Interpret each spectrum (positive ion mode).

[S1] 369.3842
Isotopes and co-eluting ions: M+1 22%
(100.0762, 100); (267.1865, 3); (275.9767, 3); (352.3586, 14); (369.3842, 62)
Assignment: Ion formula C23H49N2O+; adduct and structure open. Retention time: 158 s. CE 25.
Fragment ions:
- 369.3842 = C23H49N2O+ (precursor)
- 352.3586 = C23H46NO+ (loss of NH3)
- 100.0762 = C5H10NO+
Structure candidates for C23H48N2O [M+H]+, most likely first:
- N-[2-[heptadecyl(methyl)amino]ethyl]-N-methylacetamide, CCCCCCCCCCCCCCCCCN(C)CCN(C)C(C)=O: 0.07
- 4-amino-N-octadecylpentanamide, CCCCCCCCCCCCCCCCCCNC(=O)CCC(C)N: 0.04
- none of these: 0.89

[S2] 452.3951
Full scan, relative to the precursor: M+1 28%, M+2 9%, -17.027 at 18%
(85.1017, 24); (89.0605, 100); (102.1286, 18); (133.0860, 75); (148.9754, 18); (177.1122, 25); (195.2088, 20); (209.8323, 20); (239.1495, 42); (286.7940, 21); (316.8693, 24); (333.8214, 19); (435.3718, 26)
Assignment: C24H54NO6+; most likely C24H50O6 as [M+NH4]+. No structure assigned. Retention time: 163 s. CE 25.
Fragment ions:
- 239.1495 = C10H23O6+
- 85.1017 = C6H13+
Structure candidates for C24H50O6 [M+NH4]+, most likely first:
- CCCCCCCCCCCCCCOCCOCCOCCOCCOCCO: 0.30
- CCCCCCCCCCCCC(C)OCCOCCOCCOCCOCCO (in silico): 0.06
- CCCCCCCCCCCC(CC)OCCOCCOCCOCCOCCO (in silico): 0.03
- none of these: 0.61

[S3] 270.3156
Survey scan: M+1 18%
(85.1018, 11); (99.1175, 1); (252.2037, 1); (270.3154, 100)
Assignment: Ion formula C18H40N+; adduct and structure open. Retention time: 166 s. CE 25.
Fragment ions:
- 270.3154 = C18H40N+ (precursor)
- 99.1175 = C7H15+
- 85.1018 = C6H13+

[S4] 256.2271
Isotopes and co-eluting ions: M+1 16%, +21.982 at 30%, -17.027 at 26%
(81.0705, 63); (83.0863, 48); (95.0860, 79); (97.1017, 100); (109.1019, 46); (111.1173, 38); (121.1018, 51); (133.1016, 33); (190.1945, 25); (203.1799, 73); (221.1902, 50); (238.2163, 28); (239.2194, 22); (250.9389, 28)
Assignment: C15H30NO2+; most likely C15H26O2 as [M+NH4]+. No structure assigned. Retention time: 168 s. CE 25.
Fragment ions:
- 221.1902 = C15H25O+ (loss of H2O + NH3)
- 203.1799 = C15H23+ (loss of 2 H2O + NH3)
- 133.1016 = C10H13+
- 121.1018 = C9H13+
- 111.1173 = C8H15+
- 109.1019 = C8H13+
- 97.1017 = C7H13+
- 95.0860 = C7H11+
- 83.0863 = C6H11+
- 81.0705 = C6H9+

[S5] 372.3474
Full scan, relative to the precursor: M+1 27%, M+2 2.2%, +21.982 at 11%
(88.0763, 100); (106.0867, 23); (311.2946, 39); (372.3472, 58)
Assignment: C22H46NO3+; most likely C22H45NO3 as [M+H]+. No structure assigned. Likely class: Fatty Acyls. Retention time: 169 s. CE 25.
Fragment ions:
- 372.3472 = C22H46NO3+ (precursor)
- 106.0867 = C4H12NO2+
- 88.0763 = C4H10NO+
Structure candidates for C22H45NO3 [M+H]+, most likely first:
- N,N-bis(2-hydroxyethyl)octadecanamide, CCCCCCCCCCCCCCCCCC(=O)N(CCO)CCO: 0.28
- 2-(2-hydroxyethylamino)ethyl octadecanoate, CCCCCCCCCCCCCCCCCC(=O)OCCNCCO: 0.24
- none of these: 0.48

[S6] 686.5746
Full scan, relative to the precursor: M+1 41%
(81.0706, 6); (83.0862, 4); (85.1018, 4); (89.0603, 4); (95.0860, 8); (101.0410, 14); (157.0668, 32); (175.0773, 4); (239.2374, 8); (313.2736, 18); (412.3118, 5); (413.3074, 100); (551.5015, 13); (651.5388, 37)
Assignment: Level 3: DG 16:0_24:6 | C43H72O5 | [M+NH4]+. Retention time: 170 s. CE 25.
Fragment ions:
- 651.5388 = C43H71O4+ (loss of H2O + NH3)
- 413.3074 = C27H41O3+
- 239.2374 = C16H31O+
- 95.0860 = C7H11+
- 85.1018 = C6H13+
- 81.0706 = C6H9+

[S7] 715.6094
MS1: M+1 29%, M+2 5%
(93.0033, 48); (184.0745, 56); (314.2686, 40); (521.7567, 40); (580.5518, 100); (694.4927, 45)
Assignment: No confident match or formula. Retention time: 171 s. CE 25.

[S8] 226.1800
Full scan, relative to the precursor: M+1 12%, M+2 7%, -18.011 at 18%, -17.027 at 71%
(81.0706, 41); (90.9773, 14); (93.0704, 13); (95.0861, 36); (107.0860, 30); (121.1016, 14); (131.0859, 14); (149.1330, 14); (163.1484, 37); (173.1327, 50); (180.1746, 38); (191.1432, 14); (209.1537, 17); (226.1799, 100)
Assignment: Ion formula C13H24NO2+; adduct and structure open. Retention time: 173 s. CE 25.
Fragment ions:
- 226.1799 = C13H24NO2+ (precursor)
- 209.1537 = C13H21O2+ (loss of NH3)
- 191.1432 = C13H19O+ (loss of H2O + NH3)
- 180.1746 = C12H22N+ (loss of CH2O2)
- 173.1327 = C13H17+ (loss of 2 H2O + NH3)
- 163.1484 = C12H19+ (loss of CH5NO2)
- 149.1330 = C11H17+ (loss of C2H7NO2)
- 131.0859 = C10H11+ (loss of C3H13NO2)
- 121.1016 = C9H13+
- 107.0860 = C8H11+
- 95.0861 = C7H11+
- 93.0704 = C7H9+
- 81.0706 = C6H9+

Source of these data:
Mass spectrometer: Thermo Q Exactive Orbitrap
Run type: pooled QC
Method: positive ion mode
This injection: chromatography: Reversed phase; ACQUITY UPLC CSH C18 (150 x 2.1mm,1.7um); material: Renal cancer cells (RCC4); sample source: Renal cancer cells (RCC4) Factor Value[Ion
Study: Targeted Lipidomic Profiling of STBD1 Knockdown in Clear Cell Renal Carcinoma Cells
